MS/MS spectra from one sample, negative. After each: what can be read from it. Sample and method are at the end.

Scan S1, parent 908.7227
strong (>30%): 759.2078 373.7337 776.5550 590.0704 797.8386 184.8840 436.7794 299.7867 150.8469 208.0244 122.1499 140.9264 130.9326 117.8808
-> No annotation. Elutes at 610 s. Energy setting: 35.

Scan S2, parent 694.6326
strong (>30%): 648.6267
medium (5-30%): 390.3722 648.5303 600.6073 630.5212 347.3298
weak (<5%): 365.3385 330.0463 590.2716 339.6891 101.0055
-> Ion formula C43H84NO5-; adduct and structure open. Likely class: Sphingolipids. Elutes at 608 s. Energy setting: 35.

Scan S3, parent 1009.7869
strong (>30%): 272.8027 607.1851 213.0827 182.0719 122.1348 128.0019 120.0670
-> No confident match or formula. Elutes at 603 s. Energy setting: 35.

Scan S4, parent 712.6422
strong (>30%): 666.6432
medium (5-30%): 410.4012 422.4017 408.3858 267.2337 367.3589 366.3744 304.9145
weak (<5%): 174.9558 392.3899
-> C43H86NO6-; most likely C42H85NO4 as [M+HCOO]-. No structure assigned. Likely class: Sphingolipids. Elutes at 607 s. Energy setting: 35.

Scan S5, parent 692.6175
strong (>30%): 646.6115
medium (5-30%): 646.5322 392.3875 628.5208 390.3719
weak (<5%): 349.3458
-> Fragment formulas: 646.6115 C42H80NO3-, 392.3875 C26H50NO-, 390.3719 C26H48NO-. Ion formula C43H82NO5-; adduct and structure open. Likely class: Sphingolipids. Elutes at 603 s. Energy setting: 35.

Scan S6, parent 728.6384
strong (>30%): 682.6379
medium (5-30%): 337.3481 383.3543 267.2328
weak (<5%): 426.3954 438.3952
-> Fragments: 682.6379 C42H84NO5-, 337.3481 C23H45O-. Ion formula C43H86NO7-; adduct and structure open. Likely class: Sphingolipids. Elutes at 601 s. Energy setting: 35.

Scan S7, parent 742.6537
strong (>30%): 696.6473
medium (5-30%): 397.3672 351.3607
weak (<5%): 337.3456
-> Fragment formulas: 696.6473 C43H86NO5-, 397.3672 C25H49O3-, 351.3607 C24H47O-. Ion formula C44H88NO7-; adduct and structure open. Likely class: Sphingolipids. Elutes at 610 s. Energy setting: 35.

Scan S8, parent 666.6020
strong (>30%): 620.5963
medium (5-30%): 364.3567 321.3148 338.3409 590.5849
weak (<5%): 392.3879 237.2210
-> Main product ions: 620.5963 C40H78NO3-, 364.3567 C24H46NO-, 338.3409 C22H44NO-, 321.3148 C22H41O-. Ion formula C41H80NO5-; adduct and structure open. Likely class: Sphingolipids. Elutes at 599 s. Energy setting: 35.

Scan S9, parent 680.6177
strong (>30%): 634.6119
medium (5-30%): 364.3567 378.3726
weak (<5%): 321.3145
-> Ion formula C42H82NO5-; adduct and structure open. Likely class: Sphingolipids. Elutes at 605 s. Energy setting: 35.

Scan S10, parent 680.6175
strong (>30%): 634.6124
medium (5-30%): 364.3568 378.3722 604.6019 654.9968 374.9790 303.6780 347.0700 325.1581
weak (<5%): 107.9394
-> Fragments: 634.6124 C41H80NO3-, 604.6019 C40H78NO2-, 378.3722 C25H48NO-, 364.3568 C24H46NO-. Ion formula C42H82NO5-; adduct and structure open. Likely class: Sphingolipids. Elutes at 608 s. Energy setting: 35.

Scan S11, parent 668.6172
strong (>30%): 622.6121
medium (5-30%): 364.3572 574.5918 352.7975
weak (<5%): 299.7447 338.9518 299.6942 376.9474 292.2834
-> Ion formula C41H82NO5-; adduct and structure open. Likely class: Sphingolipids. Elutes at 610 s. Energy setting: 35.

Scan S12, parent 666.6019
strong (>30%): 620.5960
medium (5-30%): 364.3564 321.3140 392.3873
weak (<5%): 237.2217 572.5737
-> Ion formula C41H80NO5-; adduct and structure open. Likely class: Sphingolipids. Elutes at 602 s. Energy setting: 35.

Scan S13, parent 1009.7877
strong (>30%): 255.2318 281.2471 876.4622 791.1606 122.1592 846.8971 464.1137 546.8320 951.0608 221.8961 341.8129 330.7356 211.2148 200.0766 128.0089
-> Not annotated. Elutes at 596 s. Energy setting: 35.

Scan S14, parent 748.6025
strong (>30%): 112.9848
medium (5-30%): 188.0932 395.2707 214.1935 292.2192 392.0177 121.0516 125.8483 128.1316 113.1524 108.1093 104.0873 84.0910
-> Ion formula C43H83NNaO7-; adduct and structure open. Another ion of the same compound would help confirm this. Elutes at 610 s. Energy setting: 35.

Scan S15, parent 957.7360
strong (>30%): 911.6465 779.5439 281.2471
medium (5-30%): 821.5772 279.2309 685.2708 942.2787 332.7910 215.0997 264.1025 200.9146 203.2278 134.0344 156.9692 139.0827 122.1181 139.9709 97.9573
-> No annotation. Elutes at 609 s. Energy setting: 35.

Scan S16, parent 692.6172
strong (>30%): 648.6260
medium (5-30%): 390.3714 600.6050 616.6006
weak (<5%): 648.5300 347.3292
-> Ion formula C43H82NO5-; adduct and structure open. Likely class: Sphingolipids. Elutes at 605 s. Energy setting: 35.

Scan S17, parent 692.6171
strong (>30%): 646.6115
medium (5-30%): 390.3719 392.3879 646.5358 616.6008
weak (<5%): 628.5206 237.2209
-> Main product ions: 646.6115 C42H80NO3-, 390.3719 C26H48NO-. Ion formula C43H82NO5-; adduct and structure open. Elutes at 597 s. Energy setting: 35.

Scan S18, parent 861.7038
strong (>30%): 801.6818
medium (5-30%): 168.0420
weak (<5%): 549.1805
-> sphingomyelin; SM 42:0;O2; C47H97N2O6P; [M+HCOO]-. Only the total of carbons and double bonds is known. Elutes at 597 s. Energy setting: 35.

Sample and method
Mass spectrometer: Obitrap ID-X Tribrid
Study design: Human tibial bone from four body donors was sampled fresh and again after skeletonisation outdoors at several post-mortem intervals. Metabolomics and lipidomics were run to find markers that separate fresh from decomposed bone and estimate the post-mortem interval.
Sample metadata: run type: pooled QC; method: HILIC, negative ESI, metabolomics; material: Bone
Title: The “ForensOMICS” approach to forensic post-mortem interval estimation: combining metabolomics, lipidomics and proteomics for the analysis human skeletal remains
